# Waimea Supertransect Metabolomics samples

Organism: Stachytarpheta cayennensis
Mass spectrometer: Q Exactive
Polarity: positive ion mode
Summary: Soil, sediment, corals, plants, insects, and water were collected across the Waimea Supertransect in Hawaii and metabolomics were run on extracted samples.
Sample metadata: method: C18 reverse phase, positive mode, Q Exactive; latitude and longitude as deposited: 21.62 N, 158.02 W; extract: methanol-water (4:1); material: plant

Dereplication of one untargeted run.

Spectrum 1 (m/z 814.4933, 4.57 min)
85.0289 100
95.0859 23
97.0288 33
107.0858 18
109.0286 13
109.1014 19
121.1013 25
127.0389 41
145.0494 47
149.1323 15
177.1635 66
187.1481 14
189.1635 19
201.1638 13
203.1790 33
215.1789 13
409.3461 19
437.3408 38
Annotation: Likely formula C42H68O14 ([M+NH4]+, ion C42H72NO14+). Likely class: Prenol lipids.
Structure candidates for C42H68O14 [M+NH4]+, most likely first: CC1(C)CCC2(C(=O)OC3OC(CO)C(OC4OC(CO)C(O)C(O)C4O)C(O)C3O)C(O)CC3(C)C(=CCC4C5(C)CCC(O)C(C)(C)C5CCC43C)C2C1: 6%; CC1(C)CCC2(C(=O)O)CCC3(C)C(=CCC4C5(C)CCC(OC6OC(CO)C(O)C(O)C6OC6OC(CO)C(O)C(O)C6O)C(C)(CO)C5CCC43C)C2C1: 5%; something else: 89%
Peaks: 85.0289: C4H5O2+; 95.0859: C7H11+; 97.0288: C5H5O2+; 107.0858: C8H11+; 109.0286: C6H5O2+; 109.1014: C8H13+; 121.1013: C9H13+; 127.0389: C6H7O3+; 145.0494: C6H9O4+; 149.1323: C11H17+; 177.1635: C13H21+; 187.1481: C14H19+; 189.1635: C14H21+; 201.1638: C15H21+; 203.1790: C15H23+; 215.1789: C16H23+; 409.3461: C29H45O+; 437.3408: C30H45O2+

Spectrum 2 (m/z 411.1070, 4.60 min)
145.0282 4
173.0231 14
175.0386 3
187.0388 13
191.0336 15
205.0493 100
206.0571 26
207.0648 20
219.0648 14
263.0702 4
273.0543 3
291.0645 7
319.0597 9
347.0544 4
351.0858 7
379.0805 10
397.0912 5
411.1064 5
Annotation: Tentative composition C22H19O8+.
Peaks: 187.0388: C11H7O3+; 191.0336: C10H7O4+; 205.0493: C11H9O4+; 206.0571: C11H10O4+•; 207.0648: C11H11O4+; 219.0648: C12H11O4+; 263.0702: C17H11O3+; 291.0645: C18H11O4+; 319.0597: C19H11O5+; 351.0858: C20H15O6+; 379.0805: C21H15O7+; 397.0912: C21H17O8+; 411.1064: C22H19O8+ precursor

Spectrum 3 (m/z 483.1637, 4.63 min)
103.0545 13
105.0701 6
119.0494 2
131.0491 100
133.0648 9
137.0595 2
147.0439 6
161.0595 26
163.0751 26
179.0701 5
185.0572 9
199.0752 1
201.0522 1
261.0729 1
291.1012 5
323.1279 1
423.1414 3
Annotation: Likely formula C24H28O9 ([M+Na]+, ion C24H28NaO9+). Likely class: Phenols.
Structure candidates for C24H28O9 [M+Na]+, most likely first: COc1cc(C(O)C(COC(C)=O)Oc2ccc(C=CCOC(C)=O)cc2OC)ccc1O: 50%; COc1cc(C(O)C(COC(C)=O)Oc2ccc(C=CCOC(C)=O)cc2)cc(OC)c1O: 4%; something else: 46%
Peaks: 103.0545: C8H7+; 105.0701: C8H9+; 131.0491: C9H7O+; 133.0648: C9H9O+; 147.0439: C9H7O2+; 161.0595: C10H9O2+; 163.0751: C10H11O2+; 179.0701: C10H11O3+; 185.0572: C10H10NaO2+; 291.1012: C19H15O3+

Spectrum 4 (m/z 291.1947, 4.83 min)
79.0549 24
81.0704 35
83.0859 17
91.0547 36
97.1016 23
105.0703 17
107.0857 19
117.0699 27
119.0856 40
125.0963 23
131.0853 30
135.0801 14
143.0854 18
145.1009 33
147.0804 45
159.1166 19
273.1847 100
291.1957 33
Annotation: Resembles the [M+H-2H2O]+ spectrum of FA 18:2;O3 (m/z 293.2111); the precursor differs by -H2. Ion formula C18H27O3+. The link is tentative.
Peaks: 79.0549: C6H7+; 81.0704: C6H9+; 83.0859: C6H11+; 91.0547: C7H7+; 97.1016: C7H13+; 105.0703: C8H9+; 107.0857: C8H11+; 117.0699: C9H9+; 119.0856: C9H11+; 125.0963: C8H13O+; 131.0853: C10H11+; 135.0801: C9H11O+; 143.0854: C11H11+; 145.1009: C11H13+; 147.0804: C10H11O+; 159.1166: C12H15+; 273.1847: C18H25O2+; 291.1957: C18H27O3+ precursor

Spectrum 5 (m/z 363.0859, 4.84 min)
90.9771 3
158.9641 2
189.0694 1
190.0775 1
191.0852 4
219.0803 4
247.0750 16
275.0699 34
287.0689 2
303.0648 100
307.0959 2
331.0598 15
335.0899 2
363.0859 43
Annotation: Tentative composition C21H15O6+.
Peaks: 247.0750: C17H11O2+; 275.0699: C18H11O3+; 303.0648: C19H11O4+; 331.0598: C20H11O5+; 363.0859: C21H15O6+ precursor

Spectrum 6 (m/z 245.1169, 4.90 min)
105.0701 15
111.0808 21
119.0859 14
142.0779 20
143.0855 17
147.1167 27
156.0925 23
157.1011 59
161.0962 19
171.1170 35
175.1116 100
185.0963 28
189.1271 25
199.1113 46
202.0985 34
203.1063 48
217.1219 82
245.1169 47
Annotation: Composition C15H17O3+; not identified further. Likely class: Prenol lipids.
Peaks: 105.0701: C8H9+; 111.0808: C7H11O+; 119.0859: C9H11+; 142.0779: C11H10+•; 143.0855: C11H11+; 147.1167: C11H15+; 156.0925: C12H12+•; 157.1011: C12H13+; 161.0962: C11H13O+; 171.1170: C13H15+; 175.1116: C12H15O+; 185.0963: C13H13O+; 189.1271: C13H17O+; 199.1113: C14H15O+; 202.0985: C13H14O2+•; 203.1063: C13H15O2+; 217.1219: C14H17O2+; 245.1169: C15H17O3+ precursor

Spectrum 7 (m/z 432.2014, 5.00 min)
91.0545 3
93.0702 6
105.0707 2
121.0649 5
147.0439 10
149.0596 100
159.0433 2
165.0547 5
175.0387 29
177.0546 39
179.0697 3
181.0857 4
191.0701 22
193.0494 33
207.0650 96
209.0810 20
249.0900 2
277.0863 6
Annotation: Composition C23H30NO7+; not identified further.
Peaks: 93.0702: C7H9+; 121.0649: C8H9O+; 147.0439: C9H7O2+; 149.0596: C9H9O2+; 165.0547: C9H9O3+; 175.0387: C10H7O3+; 177.0546: C10H9O3+; 181.0857: C10H13O3+; 191.0701: C11H11O3+; 193.0494: C10H9O4+; 207.0650: C11H11O4+; 209.0810: C11H13O4+

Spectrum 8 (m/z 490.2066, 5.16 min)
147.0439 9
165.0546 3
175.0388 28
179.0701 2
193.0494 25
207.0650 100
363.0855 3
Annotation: Tentative composition C25H32NO9+.
Peaks: 147.0439: C9H7O2+; 175.0388: C10H7O3+; 193.0494: C10H9O4+; 207.0650: C11H11O4+

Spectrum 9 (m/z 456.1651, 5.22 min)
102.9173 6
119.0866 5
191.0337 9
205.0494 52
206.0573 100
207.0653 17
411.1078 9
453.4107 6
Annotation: The ion is best explained as C24H26NO8+.
Peaks: 119.0866: C9H11+; 191.0337: C10H7O4+; 205.0494: C11H9O4+; 206.0573: C11H10O4+•; 207.0653: C11H11O4+; 411.1078: C22H19O8+

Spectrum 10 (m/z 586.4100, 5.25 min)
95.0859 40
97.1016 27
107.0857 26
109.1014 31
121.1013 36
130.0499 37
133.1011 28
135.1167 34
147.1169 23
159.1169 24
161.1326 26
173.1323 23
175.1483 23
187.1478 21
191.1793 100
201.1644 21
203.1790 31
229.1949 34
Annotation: Composition C35H56NO6+; not identified further.
Peaks: 95.0859: C7H11+; 97.1016: C7H13+; 107.0857: C8H11+; 109.1014: C8H13+; 121.1013: C9H13+; 130.0499: C5H8NO3+; 133.1011: C10H13+; 135.1167: C10H15+; 147.1169: C11H15+; 159.1169: C12H15+; 161.1326: C12H17+; 173.1323: C13H17+; 175.1483: C13H19+; 187.1478: C14H19+; 191.1793: C14H23+; 201.1644: C15H21+; 203.1790: C15H23+; 229.1949: C17H25+

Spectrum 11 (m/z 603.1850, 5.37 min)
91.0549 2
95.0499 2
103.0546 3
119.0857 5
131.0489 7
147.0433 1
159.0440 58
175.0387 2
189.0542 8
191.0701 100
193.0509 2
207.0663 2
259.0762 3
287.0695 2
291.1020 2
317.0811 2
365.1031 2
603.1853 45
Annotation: No confident match or formula.

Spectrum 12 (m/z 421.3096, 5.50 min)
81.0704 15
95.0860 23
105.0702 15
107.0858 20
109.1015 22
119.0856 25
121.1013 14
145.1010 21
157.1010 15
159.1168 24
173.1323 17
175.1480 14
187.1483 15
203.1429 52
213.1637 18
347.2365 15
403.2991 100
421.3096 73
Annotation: Composition C29H41O2+; not identified further.
Peaks: 81.0704: C6H9+; 95.0860: C7H11+; 105.0702: C8H9+; 107.0858: C8H11+; 109.1015: C8H13+; 119.0856: C9H11+; 121.1013: C9H13+; 145.1010: C11H13+; 157.1010: C12H13+; 159.1168: C12H15+; 173.1323: C13H17+; 175.1480: C13H19+; 187.1483: C14H19+; 203.1429: C14H19O+; 213.1637: C16H21+; 347.2365: C25H31O+; 403.2991: C29H39O+; 421.3096: C29H41O2+ precursor
